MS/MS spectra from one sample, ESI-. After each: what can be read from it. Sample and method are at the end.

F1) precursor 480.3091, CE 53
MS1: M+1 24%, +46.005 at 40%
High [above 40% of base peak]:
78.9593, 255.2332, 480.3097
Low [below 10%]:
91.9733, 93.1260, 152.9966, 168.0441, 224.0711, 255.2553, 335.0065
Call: The ion is C23H47NO7P-. Likely class: Glycerophospholipids. (p = 1.00). Observed at 9.1 min.
Fragment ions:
78.9593: O3P-
255.2332: C16H31O2-
480.3097: C23H47NO7P- (precursor)

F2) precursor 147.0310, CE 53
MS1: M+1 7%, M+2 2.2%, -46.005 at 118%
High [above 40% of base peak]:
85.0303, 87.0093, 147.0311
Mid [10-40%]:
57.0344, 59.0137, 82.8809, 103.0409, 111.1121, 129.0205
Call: The ion is C5H7O5-. (p = 0.92). Observed at 8.6 min.
Fragment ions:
57.0344: C3H5O- loss of C2H2O4
59.0137: C2H3O2- loss of C3H4O3
85.0303: C4H5O2- loss of CH2O3
87.0093: C3H3O3- loss of C2H4O2
103.0409: C4H7O3- loss of CO2
129.0205: C5H5O4- loss of H2O
147.0311: C5H7O5- (precursor)

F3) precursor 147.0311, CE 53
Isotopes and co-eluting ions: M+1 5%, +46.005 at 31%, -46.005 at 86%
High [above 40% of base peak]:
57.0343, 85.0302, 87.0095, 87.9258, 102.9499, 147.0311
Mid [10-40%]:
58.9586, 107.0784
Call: The ion is C5H7O5-. (p = 0.92). Observed at 12.7 min.
Fragment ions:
57.0343: C3H5O- loss of C2H2O4
85.0302: C4H5O2- loss of CH2O3
87.0095: C3H3O3- loss of C2H4O2
147.0311: C5H7O5- (precursor)

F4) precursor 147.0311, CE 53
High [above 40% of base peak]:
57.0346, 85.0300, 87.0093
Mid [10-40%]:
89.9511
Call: The ion is C5H7O5-. (p = 0.92). Observed at 16.2 min.
Fragment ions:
57.0346: C3H5O- loss of C2H2O4
85.0300: C4H5O2- loss of CH2O3
87.0093: C3H3O3- loss of C2H4O2

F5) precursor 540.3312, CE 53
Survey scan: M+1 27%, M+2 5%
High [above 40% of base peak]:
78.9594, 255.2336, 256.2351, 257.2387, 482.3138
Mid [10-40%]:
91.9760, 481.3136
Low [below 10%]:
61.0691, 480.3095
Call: Lipid: LPC 16:0 (C24H50NO7P, [M+HCOO]-). Observed at 9.1 min.
Fragment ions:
78.9594: O3P-
255.2336: C16H31O2-
480.3095: C23H47NO7P- loss of C2H4O2

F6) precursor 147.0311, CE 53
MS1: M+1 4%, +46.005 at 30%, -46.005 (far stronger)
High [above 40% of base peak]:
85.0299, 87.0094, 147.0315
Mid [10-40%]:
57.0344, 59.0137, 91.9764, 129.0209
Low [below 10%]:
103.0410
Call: The ion is C5H7O5-. (p = 0.92). Observed at 10.2 min.
Fragment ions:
57.0344: C3H5O- loss of C2H2O4
59.0137: C2H3O2- loss of C3H4O3
85.0299: C4H5O2- loss of CH2O3
87.0094: C3H3O3- loss of C2H4O2
103.0410: C4H7O3- loss of CO2
147.0315: C5H7O5- (precursor)

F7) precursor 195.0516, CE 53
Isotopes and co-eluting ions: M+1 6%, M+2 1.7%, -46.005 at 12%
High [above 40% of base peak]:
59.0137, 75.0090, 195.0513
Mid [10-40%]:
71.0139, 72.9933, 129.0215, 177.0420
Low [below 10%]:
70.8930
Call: The ion is C6H11O7-. (p = 0.92). Observed at 12.4 min.
Fragment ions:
59.0137: C2H3O2-
71.0139: C3H3O2-
72.9933: C2HO3-
75.0090: C2H3O3-
177.0420: C6H9O6- loss of H2O
195.0513: C6H11O7- (precursor)

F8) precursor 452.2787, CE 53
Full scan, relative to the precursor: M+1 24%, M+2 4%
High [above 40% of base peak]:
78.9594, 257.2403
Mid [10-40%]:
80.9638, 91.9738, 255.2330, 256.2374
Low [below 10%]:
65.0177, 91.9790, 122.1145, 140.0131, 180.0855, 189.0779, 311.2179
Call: Fragments are those of a lysophosphatidylethanolamine. Mass fits LPE 16:0, C21H44NO7P, as [M-H]-. Observed at 8.1 min.
Fragment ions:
78.9594: O3P-
140.0131: C2H7NO4P-
255.2330: C16H31O2-

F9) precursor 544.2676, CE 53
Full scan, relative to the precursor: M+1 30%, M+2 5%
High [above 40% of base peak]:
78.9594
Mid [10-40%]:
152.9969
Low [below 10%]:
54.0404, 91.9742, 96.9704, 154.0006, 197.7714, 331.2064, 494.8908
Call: Ion C26H43NO9P-, likely [M-H]- of C26H44NO9P; structure open. (p = 0.96). Observed at 8.2 min.
Fragment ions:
78.9594: O3P-
152.9969: C3H6O5P-

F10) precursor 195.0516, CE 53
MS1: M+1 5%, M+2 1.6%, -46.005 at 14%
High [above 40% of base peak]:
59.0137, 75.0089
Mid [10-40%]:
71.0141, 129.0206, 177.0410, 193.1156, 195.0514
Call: The ion is C6H11O7-. (p = 0.92). Observed at 13.2 min.
Fragment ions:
59.0137: C2H3O2-
71.0141: C3H3O2-
75.0089: C2H3O3-
129.0206: C5H5O4- loss of CH6O3
177.0410: C6H9O6- loss of H2O
195.0514: C6H11O7- (precursor)

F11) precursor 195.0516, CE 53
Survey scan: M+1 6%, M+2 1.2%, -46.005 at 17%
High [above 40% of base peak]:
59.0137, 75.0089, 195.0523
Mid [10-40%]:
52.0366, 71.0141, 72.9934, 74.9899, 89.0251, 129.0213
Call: The ion is C6H11O7-. (p = 0.92). Observed at 13.6 min.
Fragment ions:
59.0137: C2H3O2-
71.0141: C3H3O2-
72.9934: C2HO3-
75.0089: C2H3O3-
89.0251: C3H5O3-
195.0523: C6H11O7- (precursor)

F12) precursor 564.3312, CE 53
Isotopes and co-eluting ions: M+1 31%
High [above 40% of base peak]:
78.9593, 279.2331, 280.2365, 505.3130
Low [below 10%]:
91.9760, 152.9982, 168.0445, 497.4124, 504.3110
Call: Fragments are those of a lysophosphatidylcholine. Mass fits LPC 18:2, C26H50NO7P, as [M+HCOO]-. Observed at 9.1 min.
Fragment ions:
78.9593: O3P-
279.2331: C18H31O2-
504.3110: C25H47NO7P- loss of C2H4O2

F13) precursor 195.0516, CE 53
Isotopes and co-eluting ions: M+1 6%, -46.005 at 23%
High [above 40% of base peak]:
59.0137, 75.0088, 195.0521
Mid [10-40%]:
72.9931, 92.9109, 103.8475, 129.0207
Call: The ion is C6H11O7-. (p = 0.92). Observed at 14.0 min.
Fragment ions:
59.0137: C2H3O2-
72.9931: C2HO3-
75.0088: C2H3O3-
129.0207: C5H5O4- loss of CH6O3
195.0521: C6H11O7- (precursor)

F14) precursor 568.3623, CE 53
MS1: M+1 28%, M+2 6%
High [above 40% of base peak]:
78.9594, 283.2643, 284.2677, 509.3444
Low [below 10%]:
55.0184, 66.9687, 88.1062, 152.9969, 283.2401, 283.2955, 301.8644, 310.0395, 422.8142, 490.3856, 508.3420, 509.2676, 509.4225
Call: LPC 18:0, C26H54NO7P, [M+HCOO]-; lysophosphatidylcholine by its class-specific fragments. Observed at 9.0 min.
Fragment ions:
78.9594: O3P-
283.2643: C18H35O2-
508.3420: C25H51NO7P- loss of C2H4O2

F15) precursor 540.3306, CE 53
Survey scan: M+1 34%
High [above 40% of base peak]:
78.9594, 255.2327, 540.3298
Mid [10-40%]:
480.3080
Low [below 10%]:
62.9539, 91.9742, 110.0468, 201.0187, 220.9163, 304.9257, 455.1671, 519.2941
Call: lysophosphatidylcholine; LPC 16:0; C24H50NO7P; [M+HCOO]-. Observed at 9.5 min.
Fragment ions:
78.9594: O3P-
110.0468: C2H8NO4-
540.3298: C25H51NO9P- (precursor)

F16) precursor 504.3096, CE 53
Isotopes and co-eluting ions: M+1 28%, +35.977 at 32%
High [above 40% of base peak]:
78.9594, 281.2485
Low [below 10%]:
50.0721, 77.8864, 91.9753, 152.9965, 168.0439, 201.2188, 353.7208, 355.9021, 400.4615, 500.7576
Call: The ion is C25H47NO7P-. This ion alone may not settle the call. (p = 0.96). Observed at 9.2 min.
Fragment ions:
78.9594: O3P-
281.2485: C18H33O2-

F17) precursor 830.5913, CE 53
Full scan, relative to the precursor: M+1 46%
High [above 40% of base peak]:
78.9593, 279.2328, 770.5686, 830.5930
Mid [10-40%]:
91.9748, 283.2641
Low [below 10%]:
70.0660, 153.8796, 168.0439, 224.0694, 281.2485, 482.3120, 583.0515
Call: Lipid: PC 18:0_18:2 (C44H84NO8P, [M+HCOO]-). Observed at 8.3 min.
Fragment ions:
70.0660: C4H8N-
78.9593: O3P-
168.0439: C4H11NO4P-
224.0694: C7H15NO5P-
281.2485: C18H33O2-
830.5930: C45H85NO10P- (precursor)

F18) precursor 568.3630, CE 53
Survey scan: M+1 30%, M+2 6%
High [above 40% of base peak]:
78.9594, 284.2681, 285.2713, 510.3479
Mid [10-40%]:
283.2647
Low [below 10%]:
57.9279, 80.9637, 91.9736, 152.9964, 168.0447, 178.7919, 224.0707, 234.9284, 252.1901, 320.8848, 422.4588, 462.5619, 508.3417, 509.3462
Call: [M+HCOO]- of LPC 18:0, C26H54NO7P (rule-based lipid annotation). The spectrum gives chain length, not branching or attachment site. Observed at 9.1 min.
Fragment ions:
78.9594: O3P-
224.0707: C7H15NO5P-
283.2647: C18H35O2-
508.3417: C25H51NO7P- loss of C2H4O2

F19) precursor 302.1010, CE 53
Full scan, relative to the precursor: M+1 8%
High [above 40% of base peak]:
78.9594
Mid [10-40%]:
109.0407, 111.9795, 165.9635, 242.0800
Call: The ion is C9H21NO8P-. (p = 0.92). Observed at 13.8 min.
Fragment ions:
78.9594: O3P-
242.0800: C7H17NO6P- loss of C2H4O2

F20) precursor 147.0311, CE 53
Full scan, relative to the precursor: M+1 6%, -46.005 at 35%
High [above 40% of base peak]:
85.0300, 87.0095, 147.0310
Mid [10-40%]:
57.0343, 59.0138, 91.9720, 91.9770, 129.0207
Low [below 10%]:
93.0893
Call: The ion is C5H7O5-. (p = 0.92). Observed at 11.3 min.
Fragment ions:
57.0343: C3H5O- loss of C2H2O4
59.0138: C2H3O2- loss of C3H4O3
85.0300: C4H5O2- loss of CH2O3
87.0095: C3H3O3- loss of C2H4O2
129.0207: C5H5O4- loss of H2O
147.0310: C5H7O5- (precursor)

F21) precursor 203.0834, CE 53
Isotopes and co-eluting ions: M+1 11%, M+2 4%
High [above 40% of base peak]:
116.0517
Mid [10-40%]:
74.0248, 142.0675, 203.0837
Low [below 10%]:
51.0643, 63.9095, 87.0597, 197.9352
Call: [M-H]- of C11H12N2O2: Tryptophan, NC(Cc1c[nH]c2ccccc12)C(=O)O. Likely class: Indoles and derivatives. (p = 0.93). Observed at 8.9 min.
Fragment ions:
74.0248: C2H4NO2- glycinate
116.0517: C8H6N- (piece *c1c[nH]c2ccccc12)
142.0675: C10H8N- loss of CH3NO2
203.0837: C11H11N2O2- (precursor)
Structure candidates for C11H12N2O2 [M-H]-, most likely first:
Tryptophan, NC(Cc1c[nH]c2ccccc12)C(=O)O (93%)
not listed (7%)

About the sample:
Source: Rattus norvegicus
Instrument: Thermo Q Exactive Orbitrap
Study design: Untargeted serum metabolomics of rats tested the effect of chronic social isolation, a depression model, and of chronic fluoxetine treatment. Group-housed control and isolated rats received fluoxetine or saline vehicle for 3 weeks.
Material: serum
Treatment: vehicle (saline)
Time: 3 weeks treatment
Health: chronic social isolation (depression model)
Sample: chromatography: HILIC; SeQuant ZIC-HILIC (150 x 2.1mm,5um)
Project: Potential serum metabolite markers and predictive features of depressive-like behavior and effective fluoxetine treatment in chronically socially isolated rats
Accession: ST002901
